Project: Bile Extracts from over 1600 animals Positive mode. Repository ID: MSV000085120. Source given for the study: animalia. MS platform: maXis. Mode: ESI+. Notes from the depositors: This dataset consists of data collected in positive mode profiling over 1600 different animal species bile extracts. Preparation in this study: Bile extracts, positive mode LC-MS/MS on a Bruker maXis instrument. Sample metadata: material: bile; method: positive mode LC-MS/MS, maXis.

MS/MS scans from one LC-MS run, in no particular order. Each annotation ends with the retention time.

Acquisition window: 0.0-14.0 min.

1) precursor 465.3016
215.1787 = 100 C16H23+ | 465.2974 = 63 C27H45O4S+ (precursor) | 189.1641 = 51 C14H21+ | 109.1014 = 50 C8H13+ | 175.1482 = 48 C13H19+ | 149.1323 = 47 C11H17+ | 203.1794 = 46 C15H23+ | 133.1003 = 46 C10H13+ | 243.2123 = 44 | 201.1642 = 43 C15H21+ | 147.1168 = 42 C11H15+ | 229.1981 = 39 C14H29S+ | 161.1336 = 37 C12H17+ | 121.1022 = 33 C9H13+
Annotation: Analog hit: 5beta-Cholestane-3alpha,7alpha,26-triol | CC(CO)CCCC(C)C1CCC2C3C(O)CC4CC(O)CCC4(C)C3CCC12C | [M+H-2H2O]+ | delta +79.9568 | +O3S. (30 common, 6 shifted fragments) Ion formula C27H45O4S+. Probably sulfate added; the site is not known. The scaffold is a hypothesis. Observed at 368 s.

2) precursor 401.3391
401.3399 = 100 C27H45O2+ (precursor) | 383.3294 = 35 C27H43O+ loss of H2O | 175.1107 = 29 C12H15O+ | 365.3178 = 18 C27H41+ loss of 2 H2O | 159.1172 = 17 C12H15+ | 95.0879 = 12 | 147.1168 = 12 C11H15+ | 173.1318 = 11 C13H17+ | 189.1237 = 10 | 219.2061 = 10 | 109.1002 = 10 C8H13+ | 133.0992 = 9 C10H13+ | 229.1562 = 9 C16H21O+ loss of C11H24O | 157.0962 = 9
Annotation: Ion formula C27H45O2+; adduct and structure open. Likely class: Steroids and steroid derivatives. Observed at 482 s.
Possible structures for C27H44O2 [M+H]+ (probability): 27% alfacalcidol, C=C1C(=CC=C2CCCC3(C)C2CCC3C(C)CCCC(C)C)CC(O)CC1O | 11% 7-Oxocholesterol, CC(C)CCCC(C)C1CCC2C3C(=O)C=C4CC(O)CCC4(C)C3CCC12C | 6% Calcidiol, C=C1CCC(O)CC1=CC=C1CCCC2(C)C1CCC2C(C)CCCC(C)(C)O | 3% CC(C)CCCC(C)C1CCC2C3C(=O)C=C4CCCC(O)C4(C)C3CCC12C | 53% other

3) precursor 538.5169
264.2661 = 100 C18H34N+ | 265.2688 = 20 | 282.2751 = 14 | 252.2680 = 10 C17H34N+
Annotation: Level 3: Cer 18:1;O2/16:0 | C34H67NO3 | [M+H]+. Observed at 565 s.

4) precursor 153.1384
153.1382 = 100 C9H17N2+ (precursor) | 125.1055 = 19 C7H13N2+ loss of C2H4 | 96.0799 = 9 C6H10N+ loss of C3H7N | 111.0883 = 5 | 98.0848 = 5 | 97.0853 = 4
Annotation: Ion formula C9H17N2+; adduct and structure open. Likely class: Azepanes. Observed at 526 s.

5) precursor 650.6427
264.2667 = 100 C18H34N+ | 265.2708 = 20 | 282.2755 = 16 C18H36NO+ | 252.2666 = 12 C17H34N+
Annotation: Cer 18:1;O2/24:0, C42H83NO3, [M+H]+; ceramide by its class-specific fragments. Observed at 576 s.

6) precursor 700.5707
264.2678 = 100 C18H34N+ | 265.2705 = 20 | 184.0728 = 18 | 282.2798 = 14 C18H36NO+ | 252.2698 = 13 C17H34N+ | 520.5068 = 6 C34H66NO2+ loss of C6H12O6 | 521.5008 = 5 | 226.9514 = 5 | 682.5632 = 5 C40H76NO7+ loss of H2O | 283.2819 = 5
Annotation: [M+H]+ of HexCer 18:1;O2/16:0, C40H77NO8 (rule-based lipid annotation). Double-bond positions are not determined. Observed at 522 s.

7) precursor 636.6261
264.2661 = 100 C18H34N+ | 265.2696 = 19 | 282.2749 = 16 | 252.2660 = 12 C17H34N+ | 250.2527 = 9 C17H32N+ | 633.4622 = 6
Annotation: ceramide; Cer 18:1;O2/23:0; C41H81NO3; [M+H]+. Double-bond positions are not determined. Observed at 506 s.

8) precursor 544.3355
485.2624 = 100 C23H43NaO7P+ loss of C3H9N | 104.1074 = 44 C5H14NO+ | 486.2648 = 31 | 146.9806 = 23 C2H5NaO4P+ | 339.2869 = 23 | 184.0732 = 20 | 142.9385 = 15 | 544.3374 = 11 C26H52NNaO7P+ (precursor) | 487.2644 = 7 | 340.2862 = 7 C20H38NO3+ | 441.2400 = 5
Annotation: Likely formula C26H52NO7P ([M+Na]+, ion C26H52NNaO7P+). Likely class: Glycerophospholipids. Observed at 365 s.

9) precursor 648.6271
264.2667 = 100 C18H34N+ | 226.9541 = 14 | 282.2825 = 13 | 176.0671 = 12 | 265.2696 = 12 | 158.9647 = 12 | 252.2704 = 10 C17H34N+ | 646.5665 = 9 | 243.9422 = 7 | 175.0335 = 7 | 111.1153 = 5 C8H15+ | 282.2589 = 5 | 283.2735 = 5 | 297.2800 = 4 C19H37O2+
Annotation: Head-group and chain ions give ceramide: Cer 18:1;O2/24:1, C42H81NO3, [M+H]+. Observed at 687 s.

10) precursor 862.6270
264.2669 = 100 C18H34N+ | 520.5069 = 26 C34H66NO2+ | 265.2705 = 19 | 252.2655 = 11 C17H34N+ | 521.5035 = 10 | 282.2739 = 9 | 502.4998 = 8 C34H64NO+ | 184.0726 = 5 | 158.9637 = 5 | 264.1974 = 5 | 283.2724 = 4
Annotation: C46H87NO13, [M+H]+: Hex2Cer 18:1;O2/16:0 or an isomer (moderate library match). Double-bond positions are not determined. Class: dihexosylceramide. Observed at 504 s.
